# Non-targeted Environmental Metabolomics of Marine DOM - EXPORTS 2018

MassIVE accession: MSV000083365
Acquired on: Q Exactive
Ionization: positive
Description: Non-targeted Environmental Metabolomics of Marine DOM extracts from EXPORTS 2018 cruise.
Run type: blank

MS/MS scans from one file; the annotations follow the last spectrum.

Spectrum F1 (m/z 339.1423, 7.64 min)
strong (>30%): 209.0787 [C9H14NaO4+] 339.1412 [precursor] 137.0572 123.0418
medium (5-30%): 265.1044 [C12H18NaO5+ loss of C3H6O2] 121.0624 [C6H10NaO+] 135.0028 235.1312 [C12H20NaO3+] 193.0840 [C9H14NaO3+] 125.0208 [C4H6NaO3+] 281.0994 [C12H18NaO6+ loss of C3H6O] 223.0945 [C10H16NaO4+] 123.0805 177.0890 [C9H14NaO2+] 179.0678 [C8H12NaO3+] 191.0679 [C9H12NaO3+] 195.0987 [C9H16NaO3+] 251.1253 [C12H20NaO4+ loss of C3H4O3]
Spectrum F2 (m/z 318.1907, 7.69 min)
strong (>30%): 97.0648 [C6H9O+] 101.0598 [C5H9O2+] 169.0861 [C9H13O3+] 99.0441 [C5H7O2+] 155.1066 [C9H15O2+] 123.0804 113.0597 [C6H9O2+] 95.0856 [C7H11+] 109.0649 [C7H9O+] 137.0961 [C9H13O+] 277.1058 109.1011 [C8H13+]
medium (5-30%): 183.1017 [C10H15O3+] 115.0752 [C6H11O2+] 157.0859 [C8H13O3+] 165.0908 [C10H13O2+] 111.0804 [C7H11O+] 225.1125 [C12H17O4+ loss of C3H11NO2]
Spectrum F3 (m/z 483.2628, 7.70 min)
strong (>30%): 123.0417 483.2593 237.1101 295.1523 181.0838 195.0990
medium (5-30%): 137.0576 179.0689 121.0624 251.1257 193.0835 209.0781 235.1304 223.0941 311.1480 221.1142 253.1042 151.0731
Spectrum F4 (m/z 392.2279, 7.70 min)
strong (>30%): 97.0649 [C6H9O+] 113.0599 [C6H9O2+] 115.0755 [C6H11O2+] 123.0805 99.0442 [C5H7O2+] 109.0649 [C7H9O+] 101.0600 [C5H9O2+] 111.0807 [C7H11O+]
medium (5-30%): 95.0856 [C7H11+] 169.0855 [C9H13O3+] 109.1014 [C8H13+] 137.0962 [C9H13O+] 85.0287 [C4H5O2+] 99.0804 [C6H11O+] 95.0494 [C6H7O+] 111.0441 [C6H7O2+] 125.0596 [C7H9O2+] 127.0756 [C7H11O2+]
Spectrum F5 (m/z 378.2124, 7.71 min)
strong (>30%): 97.0649 [C6H9O+] 99.0442 [C5H7O2+] 123.0805 115.0756 [C6H11O2+] 111.0805 [C7H11O+] 113.0598 [C6H9O2+] 101.0598 [C5H9O2+] 141.0909 [C8H13O2+]
medium (5-30%): 95.0857 [C7H11+] 85.0648 [C5H9O+] 109.0649 [C7H9O+] 85.0284 [C4H5O2+] 99.0806 [C6H11O+] 79.0546 [C6H7+] 121.1013 [C9H13+] 137.0962 [C9H13O+] 109.1015 [C8H13+] 83.0494 [C5H7O+]
Spectrum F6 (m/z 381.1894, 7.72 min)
strong (>30%): 381.1895 [precursor] 209.0787 [C9H14NaO4+] 193.0836 [C9H14NaO3+]
medium (5-30%): 123.0417 195.0993 [C9H16NaO3+] 145.0430 237.1103 [C11H18NaO4+] 129.0480 323.1467 [C15H24NaO6+ loss of C3H6O] 137.0574 363.3187 179.0684 [C8H12NaO3+] 223.0946 [C10H16NaO4+] 251.1252 [C12H20NaO4+] 177.0884 [C9H14NaO2+] 179.1045 [C9H16NaO2+] 267.1201 [C12H20NaO5+] 121.0624 [C6H10NaO+]
Spectrum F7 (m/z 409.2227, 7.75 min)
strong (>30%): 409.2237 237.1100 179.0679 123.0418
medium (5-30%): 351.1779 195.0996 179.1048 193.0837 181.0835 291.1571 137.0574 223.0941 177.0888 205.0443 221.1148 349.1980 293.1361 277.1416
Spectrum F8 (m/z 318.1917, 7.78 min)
strong (>30%): 101.0598 [C5H9O2+] 97.0649 [C6H9O+] 169.0859 [C9H13O3+] 99.0441 [C5H7O2+] 113.0597 [C6H9O2+] 155.1067 [C9H15O2+] 109.0648 [C7H9O+] 95.0856 [C7H11+] 123.0806 137.0960 [C9H13O+] 115.0756 [C6H11O2+]
medium (5-30%): 109.1013 [C8H13+] 165.0911 [C10H13O2+] 277.1045 183.1017 [C10H15O3+] 225.1131 [C12H17O4+ loss of C3H11NO2] 157.0862 [C8H13O3+] 111.0804 [C7H11O+]
Spectrum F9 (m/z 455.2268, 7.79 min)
strong (>30%): 123.0418 455.2253 [precursor] 209.0788 [C9H14NaO4+] 267.1208 [C12H20NaO5+] 237.1100 [C11H18NaO4+] 295.1520 [C14H24NaO5+]
medium (5-30%): 137.0573 193.0832 [C9H14NaO3+] 195.0991 [C9H16NaO3+] 181.0834 [C8H14NaO3+] 251.1258 [C12H20NaO4+] 177.0882 [C9H14NaO2+] 179.1042 [C9H16NaO2+] 311.1460 [C14H24NaO6+] 325.1617 [C15H26NaO6+] 121.0624 [C6H10NaO+] 235.1301 [C12H20NaO3+] 179.0678 [C8H12NaO3+]
Spectrum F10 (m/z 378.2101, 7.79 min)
strong (>30%): 97.0649 [C6H9O+] 99.0442 [C5H7O2+] 113.0596 [C6H9O2+] 115.0752 [C6H11O2+] 123.0805 111.0806 [C7H11O+] 85.0651 [C5H9O+]
medium (5-30%): 101.0600 [C5H9O2+] 95.0857 [C7H11+] 109.0651 [C7H9O+] 141.0912 [C8H13O2+] 137.0966 [C9H13O+] 85.0288 [C4H5O2+] 83.0494 [C5H7O+] 93.0699 [C7H9+] 139.0757 [C8H11O2+] 109.1012 [C8H13+] 157.0860 [C8H13O3+]
Spectrum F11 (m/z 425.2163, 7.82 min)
strong (>30%): 425.2125 [precursor] 237.1102 [C11H18NaO4+] 123.0418 295.1518 [C14H24NaO5+] 179.0680 [C8H12NaO3+]
medium (5-30%): 181.0838 [C8H14NaO3+] 195.0993 [C9H16NaO3+] 137.0574 193.0833 [C9H14NaO3+] 177.0889 [C9H14NaO2+] 223.0940 [C10H16NaO4+] 351.1782 [C17H28NaO6+ loss of C3H6O2] 253.1041 [C11H18NaO5+] 253.1398 209.0780 [C9H14NaO4+] 121.0622 [C6H10NaO+] 235.1295 163.0722 [C8H12NaO2+]
Spectrum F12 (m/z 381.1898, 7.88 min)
strong (>30%): 381.1892 [precursor] 209.0784 [C9H14NaO4+]
medium (5-30%): 193.0838 [C9H14NaO3+] 123.0417 145.0429 195.0992 [C9H16NaO3+] 237.1103 [C11H18NaO4+] 129.0478 323.1467 [C15H24NaO6+ loss of C3H6O] 137.0577 223.0935 [C10H16NaO4+] 267.1207 [C12H20NaO5+] 251.0890 [C11H16NaO5+] 121.0623 [C6H10NaO+] 179.0679 [C8H12NaO3+] 363.3190 307.1516 [C15H24NaO5+ loss of C3H6O2] 235.1305 [C12H20NaO3+]
Spectrum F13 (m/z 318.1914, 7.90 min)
strong (>30%): 97.0649 [C6H9O+] 101.0598 [C5H9O2+] 169.0859 [C9H13O3+] 99.0441 [C5H7O2+] 95.0856 [C7H11+] 155.1068 [C9H15O2+] 109.0649 [C7H9O+] 137.0961 [C9H13O+] 113.0598 [C6H9O2+] 123.0805 109.1011 [C8H13+]
medium (5-30%): 225.1120 [C12H17O4+ loss of C3H11NO2] 277.1052 115.0753 [C6H11O2+] 165.0908 [C10H13O2+] 183.1016 [C10H15O3+] 157.0863 [C8H13O3+] 207.1014 [C12H15O3+]
Spectrum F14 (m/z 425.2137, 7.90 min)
strong (>30%): 425.2131 [precursor] 237.1101 [C11H18NaO4+] 123.0418 137.0575 179.0680 [C8H12NaO3+] 295.1506 195.0994 [C9H16NaO3+]
medium (5-30%): 181.0835 [C8H14NaO3+] 193.0839 [C9H14NaO3+] 177.0884 [C9H14NaO2+] 351.1795 [C19H27O6+ loss of CH7NaO2] 197.0784 [C8H14NaO4+] 235.1288 251.1242 223.0937 [C10H16NaO4+] 209.0784 [C9H14NaO4+] 151.0726 [C7H12NaO2+] 277.1406 [C14H22NaO4+]
Spectrum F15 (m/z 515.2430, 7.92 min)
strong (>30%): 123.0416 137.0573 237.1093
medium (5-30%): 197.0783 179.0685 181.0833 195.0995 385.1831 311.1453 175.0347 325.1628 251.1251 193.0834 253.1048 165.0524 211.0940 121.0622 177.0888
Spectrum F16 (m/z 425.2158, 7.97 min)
strong (>30%): 237.1101 [C11H18NaO4+] 425.2134 [precursor] 123.0417 179.0681 [C8H12NaO3+] 137.0574 295.1513 [C14H24NaO5+]
medium (5-30%): 195.0994 [C9H16NaO3+] 181.0839 [C8H14NaO3+] 193.0838 [C9H14NaO3+] 177.0888 [C9H14NaO2+] 235.1310 [C12H20NaO3+] 307.1511 [C15H24NaO5+] 351.1762 209.0780 [C9H14NaO4+] 121.0622 [C6H10NaO+] 253.1047 [C11H18NaO5+] 253.1403 [C12H22NaO4+] 197.0781 [C8H14NaO4+]
Spectrum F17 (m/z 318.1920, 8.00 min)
strong (>30%): 97.0648 [C6H9O+] 101.0598 [C5H9O2+] 169.0859 [C9H13O3+] 99.0441 [C5H7O2+] 109.0648 [C7H9O+] 113.0597 [C6H9O2+] 95.0855 [C7H11+] 155.1068 [C9H15O2+] 109.1011 [C8H13+] 137.0964 [C9H13O+] 123.0806 115.0753 [C6H11O2+] 277.1049
medium (5-30%): 165.0909 [C10H13O2+] 183.1021 [C10H15O3+] 225.1126 [C12H17O4+ loss of C3H11NO2] 111.0805 [C7H11O+] 157.0858 [C8H13O3+]
Spectrum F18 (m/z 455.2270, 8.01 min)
strong (>30%): 455.2256 [precursor] 123.0417 209.0786 [C9H14NaO4+] 237.1102 [C11H18NaO4+] 267.1208 [C12H20NaO5+] 295.1522 [C14H24NaO5+] 193.0841 [C9H14NaO3+]
medium (5-30%): 195.0996 [C9H16NaO3+] 251.1251 [C12H20NaO4+] 325.1605 137.0573 181.0836 [C8H14NaO3+] 121.0623 [C6H10NaO+] 223.0944 [C10H16NaO4+] 197.0786 [C8H14NaO4+] 211.0950 [C9H16NaO4+] 179.0676 [C8H12NaO3+] 207.0989 [C10H16NaO3+]
Spectrum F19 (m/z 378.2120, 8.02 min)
strong (>30%): 97.0649 [C6H9O+] 99.0441 [C5H7O2+] 101.0598 [C5H9O2+] 113.0596 [C6H9O2+] 111.0804 [C7H11O+] 115.0752 [C6H11O2+] 123.0803
medium (5-30%): 95.0856 [C7H11+] 141.0909 [C8H13O2+] 85.0648 [C5H9O+] 109.0647 [C7H9O+] 83.0492 [C5H7O+] 85.0285 [C4H5O2+] 153.0913 [C9H13O2+] 93.0700 [C7H9+] 95.0492 [C6H7O+] 99.0805 [C6H11O+] 131.0704 [C6H11O3+]
Spectrum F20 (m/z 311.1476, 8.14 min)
strong (>30%): 311.1465 [precursor] 123.0417 181.0835 [C8H14NaO3+] 90.9767 237.1098 [C11H18NaO4+ loss of C3H6O2]
medium (5-30%): 246.9050 137.0573 253.1408 [C12H22NaO4+ loss of C2H2O2] 264.9150 264.8796 253.1064 179.0682 [C8H12NaO3+] 193.0838 [C9H14NaO3+] 195.0991 [C9H16NaO3+] 190.9157 158.9645 138.0650 218.9100

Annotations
F1 (339.1423): Likely formula C15H24O7 ([M+Na]+, ion C15H24NaO7+).
F2 (318.1907): Likely formula C15H24O6 ([M+NH4]+, ion C15H28NO6+). (p = 0.93)
F3 (483.2628): Not annotated.
F4 (392.2279): Ion formula probably C18H34NO8+.
F5 (378.2124): Likely formula C17H28O8 ([M+NH4]+, ion C17H32NO8+). (p = 0.83)
F6 (381.1894): Likely formula C18H30O7 ([M+Na]+, ion C18H30NaO7+).
F7 (409.2227): Not annotated.
F8 (318.1917): Likely formula C15H24O6 ([M+NH4]+, ion C15H28NO6+).
F9 (455.2268): Likely formula C21H36O9 ([M+Na]+, ion C21H36NaO9+). (p = 0.92)
F10 (378.2101): Ion formula probably C21H32NO3S+. (p = 0.81)
F11 (425.2163): Likely formula C20H34O8 ([M+Na]+, ion C20H34NaO8+).
F12 (381.1898): Likely formula C18H30O7 ([M+Na]+, ion C18H30NaO7+).
F13 (318.1914): Likely formula C15H24O6 ([M+NH4]+, ion C15H28NO6+). (p = 0.93)
F14 (425.2137): Likely formula C20H34O8 ([M+Na]+, ion C20H34NaO8+). (p = 0.93)
F15 (515.2430): No annotation.
F16 (425.2158): Likely formula C20H34O8 ([M+Na]+, ion C20H34NaO8+). (p = 0.93)
F17 (318.1920): Likely formula C15H24O6 ([M+NH4]+, ion C15H28NO6+).
F18 (455.2270): Likely formula C21H36O9 ([M+Na]+, ion C21H36NaO9+). (p = 0.92)
F19 (378.2120): The ion is C17H32NO8+.
Chance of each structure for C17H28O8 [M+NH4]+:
25% C(OCC(COCC1CO1)(COCC1CO1)COCC1CO1)C1CO1
75% not listed
F20 (311.1476): Likely formula C14H24O6 ([M+Na]+, ion C14H24NaO6+).
